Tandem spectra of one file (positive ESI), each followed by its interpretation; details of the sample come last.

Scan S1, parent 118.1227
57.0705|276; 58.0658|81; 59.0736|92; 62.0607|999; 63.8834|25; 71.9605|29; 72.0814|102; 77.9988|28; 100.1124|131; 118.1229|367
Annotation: Likely formula C6H15NO ([M+H]+, ion C6H16NO+). Confidence 0.98. RT = 7.9 min CE 30.
Structure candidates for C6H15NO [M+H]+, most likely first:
2-(butan-2-ylamino)ethanol, CCC(C)NCCO, p=0.36
not listed, p=0.64
Fragment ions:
57.0705 C4H9+ loss of C2H7NO
58.0658 C3H8N+ loss of C3H8O
62.0607 C2H8NO+ loss of C4H8
72.0814 C4H10N+ loss of C2H6O
100.1124 C6H14N+ loss of H2O
118.1229 precursor

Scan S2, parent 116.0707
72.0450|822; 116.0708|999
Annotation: Ion formula C5H10NO2+; adduct and structure open. Confidence 0.95. RT = 7.9 min CE 30.
Fragment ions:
72.0450 C3H6NO+ loss of C2H4O
116.0708 precursor

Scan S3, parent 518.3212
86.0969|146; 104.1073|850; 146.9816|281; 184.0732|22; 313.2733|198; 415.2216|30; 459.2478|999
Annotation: C24H50NO7P, seen as [M+Na]+: LPC 16:0. Belongs to lysophosphatidylcholine. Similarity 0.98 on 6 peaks. RT = 7.9 min CE 30.
Fragment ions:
86.0969 C5H12N+
104.1073 C5H14NO+
146.9816 C2H5NaO4P+
313.2733 C19H37O3+
415.2216 C19H37NaO6P+
459.2478 C21H41NaO7P+ loss of C3H9N

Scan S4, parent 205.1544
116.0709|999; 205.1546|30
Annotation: Ion formula C9H21N2O3+; adduct and structure open. Confidence 0.99. RT = 7.9 min CE 30.
Fragment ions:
116.0709 C5H10NO2+ loss of C4H11NO
205.1546 precursor

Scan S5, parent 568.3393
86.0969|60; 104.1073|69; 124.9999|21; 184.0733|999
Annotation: lysophosphatidylcholine; LPC 22:6; C30H50NO7P; [M+H]+. RT = 7.9 min CE 30.
Fragment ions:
86.0969 C5H12N+
104.1073 C5H14NO+
184.0733 C5H15NO4P+

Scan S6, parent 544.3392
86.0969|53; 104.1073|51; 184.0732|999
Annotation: Level 3: LPC 20:4 | C28H50NO7P | [M+H]+. RT = 8.0 min CE 30.
Fragment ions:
86.0969 C5H12N+
104.1073 C5H14NO+
184.0732 C5H15NO4P+

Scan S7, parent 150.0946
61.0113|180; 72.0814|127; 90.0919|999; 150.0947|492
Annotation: Likely formula C6H15NOS ([M+H]+, ion C6H16NOS+). Confidence 0.94. RT = 8.0 min CE 30.
Structure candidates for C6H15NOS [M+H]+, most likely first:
2-[ethyl(2-sulfanylethyl)amino]ethanol, CCN(CCO)CCS, p=0.10
3-(2-sulfanylethylamino)butan-2-ol, CC(O)C(C)NCCS, p=0.04
not listed, p=0.86
Fragment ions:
61.0113 C2H5S+ loss of C4H11NO
72.0814 C4H10N+ loss of C2H6OS
90.0919 C4H12NO+ loss of C2H4S
150.0947 precursor

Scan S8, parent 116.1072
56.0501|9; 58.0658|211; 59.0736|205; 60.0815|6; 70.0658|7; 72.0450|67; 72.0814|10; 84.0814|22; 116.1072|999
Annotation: Ion formula C6H14NO+; adduct and structure open. Confidence 1.00. RT = 8.0 min CE 30.
Structure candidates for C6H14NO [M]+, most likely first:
Acetonyltrimethylammonium, CC(=O)C[N+](C)(C)C, p=0.36
2-methoxyethenyl(trimethyl)azanium, COC=C[N+](C)(C)C, p=0.04
trimethyl(prop-2-enoxy)azanium, C=CCO[N+](C)(C)C, p=0.03
not listed, p=0.57
Fragment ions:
56.0501 C3H6N+ loss of C3H8O
58.0658 C3H8N+ loss of C3H6O
72.0450 C3H6NO+ loss of C3H8
72.0814 C4H10N+ loss of C2H4O
84.0814 C5H10N+ loss of CH4O
116.1072 precursor

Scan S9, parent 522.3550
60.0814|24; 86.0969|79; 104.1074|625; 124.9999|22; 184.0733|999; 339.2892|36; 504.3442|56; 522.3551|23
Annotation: Lipid: LPC 18:1 (C26H52NO7P, [M+H]+). RT = 8.1 min CE 30.
Fragment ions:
86.0969 C5H12N+
104.1074 C5H14NO+
184.0733 C5H15NO4P+
504.3442 C26H51NO6P+ loss of H2O
522.3551 precursor

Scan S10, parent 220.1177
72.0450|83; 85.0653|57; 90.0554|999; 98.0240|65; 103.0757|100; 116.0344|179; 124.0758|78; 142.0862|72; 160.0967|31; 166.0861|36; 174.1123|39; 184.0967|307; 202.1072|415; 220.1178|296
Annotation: Level 2: pantothenic acid | C9H17NO5 | [M+H]+ | CC(C)(CO)C(O)C(=O)NCCC(=O)O. Belongs to Organooxygen compounds. RT = 8.1 min CE 30.
Fragment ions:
72.0450 C3H6NO+
85.0653 C5H9O+
90.0554 C3H8NO2+
98.0240 C4H4NO2+
103.0757 C5H11O2+ (piece *C(O)C(C)(C)CO)
116.0344 C4H6NO3+ (piece *C(=O)NCCC(=O)O)
124.0758 C7H10NO+ loss of C2H8O4
142.0862 C7H12NO2+ loss of C2H6O3
160.0967 C7H14NO3+ (piece *CNC(=O)C(O)C(C)(C)CO)
166.0861 C9H12NO2+ loss of 3 H2O
174.1123 C8H16NO3+ loss of CH2O2
184.0967 C9H14NO3+ loss of 2 H2O
202.1072 C9H16NO4+ loss of H2O
220.1178 precursor

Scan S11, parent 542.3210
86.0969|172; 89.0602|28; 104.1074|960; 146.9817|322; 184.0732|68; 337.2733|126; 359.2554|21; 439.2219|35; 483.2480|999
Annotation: Likely formula C26H50NO7P ([M+Na]+, ion C26H50NNaO7P+). Likely class: Glycerophospholipids. Confidence 0.99. RT = 8.1 min CE 30.
Fragment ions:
86.0969 C5H12N+
104.1074 C5H14NO+
146.9817 C2H5NaO4P+
337.2733 C21H37O3+
483.2480 C23H41NaO7P+ loss of C3H9N

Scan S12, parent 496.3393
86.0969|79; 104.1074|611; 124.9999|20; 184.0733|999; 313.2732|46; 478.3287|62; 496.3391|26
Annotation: Fragments are those of a lysophosphatidylcholine. Mass fits LPC 16:0, C24H50NO7P, as [M+H]+. The spectrum gives chain length, not branching or attachment site. RT = 8.1 min CE 30.
Fragment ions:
86.0969 C5H12N+
104.1074 C5H14NO+
184.0733 C5H15NO4P+
313.2732 C19H37O3+
478.3287 C24H49NO6P+ loss of H2O
496.3391 precursor

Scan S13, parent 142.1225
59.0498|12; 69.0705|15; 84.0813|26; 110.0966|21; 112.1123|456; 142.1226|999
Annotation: Ion formula C8H16NO+; adduct and structure open. Confidence 0.99. RT = 8.2 min CE 30.
Fragment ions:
84.0813 C5H10N+ loss of C3H6O
110.0966 C7H12N+ loss of CH4O
112.1123 C7H14N+ loss of CH2O
142.1226 precursor

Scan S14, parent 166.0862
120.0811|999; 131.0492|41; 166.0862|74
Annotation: Likely formula C9H11NO2 ([M+H]+, ion C9H12NO2+). Likely class: Carboxylic acids and derivatives. Confidence 1.00. RT = 8.2 min CE 30.
Structure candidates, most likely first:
Cinnamic acid, O=C(O)C=Cc1ccccc1 as [M+NH4]+, p=0.19
Phenylalanine, NC(Cc1ccccc1)C(=O)O as [M+H]+, p=0.07
not listed, p=0.74
Fragment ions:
120.0811 C8H10N+ loss of CH2O2
131.0492 C9H7O+ loss of H2O + NH3
166.0862 precursor

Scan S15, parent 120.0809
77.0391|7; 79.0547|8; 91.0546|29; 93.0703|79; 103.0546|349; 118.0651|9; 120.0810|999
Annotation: Ion formula C8H10N+; adduct and structure open. May be an in-source fragment. Confidence 1.00. RT = 8.2 min CE 30.
Fragment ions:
91.0546 C7H7+ loss of CH3N
93.0703 C7H9+ loss of HCN
103.0546 C8H7+ loss of NH3
120.0810 precursor

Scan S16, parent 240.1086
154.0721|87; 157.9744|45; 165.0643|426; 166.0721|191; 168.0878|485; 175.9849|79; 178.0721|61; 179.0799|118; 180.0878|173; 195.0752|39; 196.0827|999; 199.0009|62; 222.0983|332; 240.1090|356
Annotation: [M+H]+ of Dihydrobiopterin (C9H13N5O3); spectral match. CC(O)C(O)C1=Nc2c([nH]c(N)nc2=O)NC1. (Pteridines and derivatives). RT = 8.3 min CE 30.
Fragment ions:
154.0721 C5H8N5O+ loss of C4H6O2
165.0643 C6H7N5O+•
166.0721 C6H8N5O+ (piece *C1=Nc2c([nH]c(N)nc2=O)NC1)
168.0878 C6H10N5O+ loss of C3H4O2
178.0721 C7H8N5O+ loss of C2H6O2
179.0799 C7H9N5O+•
180.0878 C7H10N5O+ loss of C2H4O2
196.0827 C7H10N5O2+ loss of C2H4O
222.0983 C9H12N5O2+ loss of H2O
240.1090 precursor

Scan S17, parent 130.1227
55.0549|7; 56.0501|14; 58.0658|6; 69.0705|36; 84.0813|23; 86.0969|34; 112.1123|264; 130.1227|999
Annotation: Ion formula C7H16NO+; adduct and structure open. Likely class: Piperidines. Confidence 1.00. RT = 8.3 min CE 30.
Fragment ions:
56.0501 C3H6N+ loss of C4H10O
69.0705 C5H9+ loss of C2H7NO
84.0813 C5H10N+ loss of C2H6O
86.0969 C5H12N+ loss of C2H4O
112.1123 C7H14N+ loss of H2O
130.1227 precursor

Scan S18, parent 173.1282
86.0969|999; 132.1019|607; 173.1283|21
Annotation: Ion formula C8H17N2O2+; adduct and structure open. Likely class: Carboxylic acids and derivatives. Confidence 0.99. RT = 8.4 min CE 30.
Fragment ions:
86.0969 C5H12N+ loss of C3H5NO2
132.1019 C6H14NO2+ loss of C2H3N
173.1283 precursor

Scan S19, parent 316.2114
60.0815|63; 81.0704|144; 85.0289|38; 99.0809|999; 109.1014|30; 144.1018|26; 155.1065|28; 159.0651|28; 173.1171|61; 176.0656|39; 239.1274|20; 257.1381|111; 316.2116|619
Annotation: Ion formula C16H30NO5+; adduct and structure open. Confidence 0.99. RT = 8.4 min CE 30.
Fragment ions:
60.0815 C3H10N+
81.0704 C6H9+
99.0809 C6H11O+
173.1171 C9H17O3+
257.1381 C13H21O5+ loss of C3H9N
316.2116 precursor

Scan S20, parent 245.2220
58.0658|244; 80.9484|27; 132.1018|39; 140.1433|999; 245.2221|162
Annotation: Likely formula C13H28N2O2 ([M+H]+, ion C13H29N2O2+). Confidence 0.97. RT = 8.4 min CE 30.
Structure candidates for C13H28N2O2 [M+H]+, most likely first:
CC1(C)CC(N(CCO)CCO)CC(C)(C)N1, p=0.27
CC1(C)CC(NCCOCCO)CC(C)(C)N1, p=0.07
not listed, p=0.66
Fragment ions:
58.0658 C3H8N+
140.1433 C9H18N+
245.2221 precursor

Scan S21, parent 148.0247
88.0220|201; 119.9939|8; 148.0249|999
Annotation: Ion formula C5H10NS2+; adduct and structure open. Confidence 1.00. RT = 8.4 min CE 30.
Fragment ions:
88.0220 C3H6NS+ loss of C2H4S
148.0249 precursor

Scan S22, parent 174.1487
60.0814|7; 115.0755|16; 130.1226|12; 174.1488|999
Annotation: Ion formula C9H20NO2+; adduct and structure open. Confidence 1.00. RT = 8.5 min CE 30.
Structure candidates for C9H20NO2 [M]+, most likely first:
Muscarine, CC1OC(C[N+](C)(C)C)CC1O, p=0.11
Butyrylcholine, CCCC(=O)OCC[N+](C)(C)C, p=0.06
trimethyl-[[(2R,3S)-3-methyl-1,4-dioxan-2-yl]methyl]azanium, CC1OCCOC1C[N+](C)(C)C, p=0.06
not listed, p=0.77
Fragment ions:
60.0814 C3H10N+
115.0755 C6H11O2+ loss of C3H9N
130.1226 C7H16NO+ loss of C2H4O
174.1488 precursor

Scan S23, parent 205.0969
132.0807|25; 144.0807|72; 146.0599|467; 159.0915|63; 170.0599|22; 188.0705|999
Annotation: Neutral formula C11H12N2O2 ([M+H]+); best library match Tryptophan, SMILES NC(Cc1c[nH]c2ccccc12)C(=O)O. Could also be O=C(O)CNCc1c[nH]c2ccccc12. Belongs to Organoheterocyclic compounds / Indoles and derivatives. RT = 8.5 min CE 30.
Fragment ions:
132.0807 C9H10N+ loss of C2H3NO2
144.0807 C10H10N+ loss of CH3NO2
146.0599 C9H8NO+ loss of C2H5NO
159.0915 C10H11N2+ loss of CH2O2
170.0599 C11H8NO+ loss of H2O + NH3
188.0705 C11H10NO2+ loss of NH3

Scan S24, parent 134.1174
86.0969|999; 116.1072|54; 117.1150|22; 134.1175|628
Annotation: Ion formula C6H16NO2+; adduct and structure open. Likely class: Organonitrogen compounds. Confidence 1.00. RT = 8.6 min CE 30.
Fragment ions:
86.0969 C5H12N+ loss of CH4O2
116.1072 C6H14NO+ loss of H2O
134.1175 precursor

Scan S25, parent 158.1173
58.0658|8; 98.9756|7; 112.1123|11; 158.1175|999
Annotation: Ion formula C8H16NO2+; adduct and structure open. Confidence 0.99. RT = 8.7 min CE 30.
Fragment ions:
58.0658 C3H8N+
112.1123 C7H14N+ loss of CH2O2
158.1175 precursor

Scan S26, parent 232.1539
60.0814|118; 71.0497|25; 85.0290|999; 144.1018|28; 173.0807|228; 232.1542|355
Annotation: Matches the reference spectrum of CAR 4:0: C11H22NO4, ion [M]+. (acylcarnitine). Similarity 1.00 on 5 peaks. RT = 8.8 min CE 30.
Fragment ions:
60.0814 C3H10N+
71.0497 C4H7O+
85.0290 C4H5O2+
144.1018 C7H14NO2+ loss of C4H8O2
173.0807 C8H13O4+ loss of C3H9N
232.1542 precursor

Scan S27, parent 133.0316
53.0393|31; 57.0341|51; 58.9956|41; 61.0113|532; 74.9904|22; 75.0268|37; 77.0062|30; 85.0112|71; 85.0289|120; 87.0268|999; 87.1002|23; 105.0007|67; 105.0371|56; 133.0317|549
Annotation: Likely formula C5H8O2S ([M+H]+, ion C5H9O2S+). Likely class: Lactones. Confidence 0.93. RT = 8.9 min CE 30.
Structure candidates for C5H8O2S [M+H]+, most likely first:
3-methylsulfanyloxolan-2-one, CSC1CCOC1=O, p=0.42
not listed, p=0.58
Fragment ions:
57.0341 C3H5O+ loss of C2H4OS
58.9956 C2H3S+ loss of C3H6O2
61.0113 C2H5S+ loss of C3H4O2
85.0112 C4H5S+ loss of CH4O2
85.0289 C4H5O2+ loss of CH4S
87.0268 C4H7S+ loss of CH2O2
105.0007 C3H5O2S+ loss of C2H4
105.0371 C4H9OS+ loss of CO
133.0317 precursor

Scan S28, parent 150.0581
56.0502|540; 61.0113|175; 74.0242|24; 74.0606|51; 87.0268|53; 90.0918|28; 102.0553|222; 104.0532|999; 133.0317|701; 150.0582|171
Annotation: Level 2: Methionine | C5H11NO2S | [M+H]+ | CSCCC(N)C(=O)O. Belongs to Organic acids and derivatives > Carboxylic acids and derivatives. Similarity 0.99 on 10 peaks. RT = 8.9 min CE 30.
Fragment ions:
56.0502 C3H6N+ loss of C2H6O2S
61.0113 C2H5S+ loss of C3H7NO2
74.0242 C2H4NO2+ loss of C3H8S
74.0606 C3H8NO+ loss of C2H4OS
87.0268 C4H7S+ loss of CH5NO2
102.0553 C4H8NO2+ loss of CH4S
104.0532 C4H10NS+ loss of CH2O2
133.0317 C5H9O2S+ loss of NH3
150.0582 precursor

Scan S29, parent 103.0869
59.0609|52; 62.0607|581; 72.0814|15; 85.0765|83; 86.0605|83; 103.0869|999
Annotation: Ion formula C4H11N2O+; adduct and structure open. Likely class: Organonitrogen compounds. Confidence 1.00. RT = 9.0 min CE 30.
Fragment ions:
59.0609 C2H7N2+ loss of C2H4O
62.0607 C2H8NO+ loss of C2H3N
85.0765 C4H9N2+ loss of H2O
86.0605 C4H8NO+ loss of NH3
103.0869 precursor

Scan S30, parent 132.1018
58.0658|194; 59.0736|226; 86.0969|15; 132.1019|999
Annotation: Ion formula C6H14NO2+; adduct and structure open. Confidence 1.00. RT = 9.1 min CE 30.
Structure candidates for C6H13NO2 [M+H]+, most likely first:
Alanine betaine, CC(C(=O)[O-])[N+](C)(C)C, p=0.27
not listed, p=0.73
Fragment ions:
58.0658 C3H8N+ loss of C3H6O2
86.0969 C5H12N+ loss of CH2O2
132.1019 precursor

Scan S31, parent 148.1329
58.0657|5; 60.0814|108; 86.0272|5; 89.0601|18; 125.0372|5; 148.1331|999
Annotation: Ion formula C7H18NO2+; adduct and structure open. Likely class: Organonitrogen compounds. Confidence 1.00. RT = 9.1 min CE 30.
Structure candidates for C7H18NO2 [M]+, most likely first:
2-(2-hydroxyethoxy)ethyl-trimethylazanium, C[N+](C)(C)CCOCCO, p=0.14
CC(O)C(O)C[N+](C)(C)C (in silico), p=0.08
2,4-dihydroxybutyl(trimethyl)azanium, C[N+](C)(C)CC(O)CCO, p=0.05
not listed, p=0.73
Fragment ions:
58.0657 C3H8N+ loss of C4H10O2
60.0814 C3H10N+ loss of C4H8O2
148.1331 precursor

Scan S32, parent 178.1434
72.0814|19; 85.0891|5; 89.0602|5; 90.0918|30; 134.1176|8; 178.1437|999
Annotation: Ion formula C8H20NO3+; adduct and structure open. Confidence 1.00. RT = 9.1 min CE 30.
Fragment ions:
72.0814 C4H10N+
89.0602 C4H9O2+ loss of C4H11NO
90.0918 C4H12NO+ loss of C4H8O2
134.1176 C6H16NO2+ loss of C2H4O
178.1437 precursor

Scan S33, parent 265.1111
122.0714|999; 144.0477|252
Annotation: Ion formula C12H17N4OS+; adduct and structure open. Likely class: Diazines. Confidence 1.00. RT = 9.2 min CE 30.
Fragment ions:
122.0714 C6H8N3+
144.0477 C6H10NOS+

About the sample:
Sample origin: Mus musculus
Mass spectrometer: Thermo Q Exactive HF-X Orbitrap
Run details: method: HILIC positive mode; treatment: fed (control); extract: acetonitrile/methanol/water 4/4/2; genotype: wild type; material: Liver
Data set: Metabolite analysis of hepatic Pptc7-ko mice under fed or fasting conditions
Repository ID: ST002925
